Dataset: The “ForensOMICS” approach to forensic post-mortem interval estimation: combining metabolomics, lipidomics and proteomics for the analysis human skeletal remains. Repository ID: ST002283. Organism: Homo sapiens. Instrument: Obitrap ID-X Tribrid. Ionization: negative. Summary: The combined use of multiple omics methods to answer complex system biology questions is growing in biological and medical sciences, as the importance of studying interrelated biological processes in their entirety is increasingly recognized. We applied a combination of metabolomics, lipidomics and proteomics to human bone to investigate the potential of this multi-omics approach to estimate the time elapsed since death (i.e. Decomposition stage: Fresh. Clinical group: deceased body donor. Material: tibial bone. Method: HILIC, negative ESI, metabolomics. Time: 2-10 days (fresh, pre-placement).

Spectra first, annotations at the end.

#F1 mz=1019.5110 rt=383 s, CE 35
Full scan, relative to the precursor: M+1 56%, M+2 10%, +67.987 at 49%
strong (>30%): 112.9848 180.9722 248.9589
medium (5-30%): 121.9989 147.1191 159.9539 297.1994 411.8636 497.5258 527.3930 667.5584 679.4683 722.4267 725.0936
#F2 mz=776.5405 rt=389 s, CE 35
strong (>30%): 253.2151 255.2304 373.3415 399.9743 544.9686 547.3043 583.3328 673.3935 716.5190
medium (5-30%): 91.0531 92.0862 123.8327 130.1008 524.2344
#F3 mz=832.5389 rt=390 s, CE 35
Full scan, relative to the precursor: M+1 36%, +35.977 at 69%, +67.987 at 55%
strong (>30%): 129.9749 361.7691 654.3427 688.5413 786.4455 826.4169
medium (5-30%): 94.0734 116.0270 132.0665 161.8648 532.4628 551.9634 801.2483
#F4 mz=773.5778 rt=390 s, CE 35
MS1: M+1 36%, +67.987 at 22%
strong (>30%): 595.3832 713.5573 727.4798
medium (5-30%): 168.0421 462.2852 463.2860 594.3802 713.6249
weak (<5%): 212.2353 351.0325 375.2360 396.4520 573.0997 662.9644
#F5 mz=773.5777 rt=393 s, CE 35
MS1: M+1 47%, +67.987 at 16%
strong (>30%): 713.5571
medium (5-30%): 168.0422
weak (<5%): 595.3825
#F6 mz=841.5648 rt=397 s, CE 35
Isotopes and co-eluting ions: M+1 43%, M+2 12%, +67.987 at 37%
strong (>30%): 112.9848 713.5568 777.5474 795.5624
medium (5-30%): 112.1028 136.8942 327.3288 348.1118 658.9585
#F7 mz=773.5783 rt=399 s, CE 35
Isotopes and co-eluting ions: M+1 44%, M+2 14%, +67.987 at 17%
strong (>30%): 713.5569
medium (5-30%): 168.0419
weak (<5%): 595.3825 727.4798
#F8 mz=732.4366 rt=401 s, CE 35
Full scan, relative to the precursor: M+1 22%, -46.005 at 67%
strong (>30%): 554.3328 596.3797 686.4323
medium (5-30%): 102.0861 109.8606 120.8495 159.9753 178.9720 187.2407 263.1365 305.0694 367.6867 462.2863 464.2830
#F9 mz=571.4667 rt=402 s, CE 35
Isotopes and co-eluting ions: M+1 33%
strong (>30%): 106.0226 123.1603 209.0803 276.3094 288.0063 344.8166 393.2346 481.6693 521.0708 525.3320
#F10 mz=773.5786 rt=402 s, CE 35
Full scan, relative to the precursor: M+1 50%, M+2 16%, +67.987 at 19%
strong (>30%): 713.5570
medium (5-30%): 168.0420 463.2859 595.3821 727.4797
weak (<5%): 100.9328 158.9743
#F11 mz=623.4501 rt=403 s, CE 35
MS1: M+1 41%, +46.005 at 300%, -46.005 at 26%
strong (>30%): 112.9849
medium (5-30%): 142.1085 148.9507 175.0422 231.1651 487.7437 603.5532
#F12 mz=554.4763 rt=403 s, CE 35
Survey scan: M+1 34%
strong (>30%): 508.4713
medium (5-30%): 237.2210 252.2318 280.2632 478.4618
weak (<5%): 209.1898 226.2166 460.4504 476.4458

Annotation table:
F1 (1019.5110): No confident match or formula.
F2 (776.5405): Fragments are those of a phosphatidylcholine. Mass fits PC 16:0_16:1, C40H78NO8P, as [M+HCOO]-.
Peak formulas, by exact mass: 253.2151 = C16H29O2-; 255.2304 = C16H31O2-; 547.3043 = C27H48O9P-; 716.5190 = C39H75NO8P- loss of C2H4O2
F3 (832.5389): Unassigned.
F4 (773.5778): SM 36:2;O2, C41H81N2O6P, [M+HCOO]-; sphingomyelin by its class-specific fragments.
Peak formulas, by exact mass: 168.0421 = C4H11NO4P-; 396.4520 = C27H58N-; 713.5573 = C40H78N2O6P- loss of C2H4O2
F5 (773.5777): Fragments are those of a sphingomyelin. Mass fits SM 36:2;O2, C41H81N2O6P, as [M+HCOO]-.
Peak formulas, by exact mass: 168.0422 = C4H11NO4P-; 713.5571 = C40H78N2O6P- loss of C2H4O2
F6 (841.5648): Ion formula C43H83N2NaO10P-; adduct and structure open. Another ion of the same compound would help confirm this. Estimated probability 0.94.
Peak formulas, by exact mass: 112.9848 = C2H2NaO4-; 327.3288 = C21H43O2-; 795.5624 = C42H81N2NaO8P- loss of CH2O2
F7 (773.5783): Level 3: SM 36:2;O2 | C41H81N2O6P | [M+HCOO]-.
Peak formulas, by exact mass: 168.0419 = C4H11NO4P-; 713.5569 = C40H78N2O6P- loss of C2H4O2
F8 (732.4366): No annotation.
F9 (571.4667): No annotation.
F10 (773.5786): sphingomyelin; SM 36:2;O2; C41H81N2O6P; [M+HCOO]-.
Peak formulas, by exact mass: 168.0420 = C4H11NO4P-; 713.5570 = C40H78N2O6P- loss of C2H4O2
F11 (623.4501): Ion formula C34H62F3O6-; adduct and structure open. Class: Fatty Acyls. Another ion of the same compound would help confirm this.
Peak formulas, by exact mass: 112.9849 = C2F3O2-
F12 (554.4763): Ion formula C33H64NO5-; adduct and structure open. Class: Sphingolipids.
Peak formulas, by exact mass: 209.1898 = C14H25O-; 237.2210 = C16H29O-; 252.2318 = C16H30NO-; 280.2632 = C18H34NO-; 460.4504 = C31H58NO- loss of C2H6O4; 478.4618 = C31H60NO2- loss of C2H4O3; 508.4713 = C32H62NO3- loss of CH2O2
